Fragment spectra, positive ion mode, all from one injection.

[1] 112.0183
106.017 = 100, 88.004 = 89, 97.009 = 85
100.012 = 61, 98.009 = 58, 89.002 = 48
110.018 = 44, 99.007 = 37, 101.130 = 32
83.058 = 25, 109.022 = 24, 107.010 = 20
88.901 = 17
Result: No confident match or formula. Observed at 11.9 min.

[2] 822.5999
681.583 = 100 (C45H77O4+), 822.600 = 90 (C47H85NO8P+ precursor), 682.586 = 84 (C41H81NO4P+)
341.305 = 19 (C21H41O3+), 184.074 = 14 (C5H15NO4P+), 683.583 = 14
637.553 = 13, 384.325 = 13 (C26H42NO+), 819.573 = 12
699.018 = 9, 764.552 = 9 (C44H79NO7P+), 131.085 = 8 (C10H11+)
195.004 = 8 (C5H8O6P+), 164.005 = 8, 579.528 = 8
679.599 = 7 (C46H79O3+), 818.551 = 7, 820.502 = 7
415.323 = 7, 574.782 = 7, 340.294 = 7
659.456 = 7, 679.566 = 7, 233.080 = 6
819.502 = 6, 87.080 = 6 (C5H11O+), 124.940 = 6
297.260 = 6
Result: Ion formula C47H85NO8P+; adduct and structure open. Likely class: Glycerophospholipids. Observed at 11.4 min.

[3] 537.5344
282.279 = 100 (C18H36NO+), 537.534 = 48 (C34H69N2O2+ precursor), 299.305 = 25 (C18H39N2O+)
283.281 = 18, 281.295 = 13 (C18H37N2+)
Result: Likely formula C34H68N2O2 ([M+H]+, ion C34H69N2O2+). Likely class: Fatty Acyls. Observed at 12.9 min.
Chance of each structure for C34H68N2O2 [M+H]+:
  N-[2-(hexadecanoylamino)ethyl]hexadecanamide, CCCCCCCCCCCCCCCC(=O)NCCNC(=O)CCCCCCCCCCCCCCC 0.47
  not listed 0.53

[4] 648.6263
630.620 = 100 (C42H80NO2+), 264.269 = 93 (C18H34N+), 631.625 = 46
265.271 = 18, 632.627 = 17, 282.277 = 14 (C18H36NO+)
645.593 = 13, 646.933 = 10, 252.270 = 10 (C17H34N+)
612.608 = 7 (C42H78NO+), 613.613 = 6, 645.453 = 5
342.864 = 5, 85.099 = 4
Result: ceramide; Cer 18:1;O2/24:1; C42H81NO3; [M+H]+. Observed at 13.5 min.

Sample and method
MS platform: maXis
Run type: blank
Data set: CalTech murine model autism study
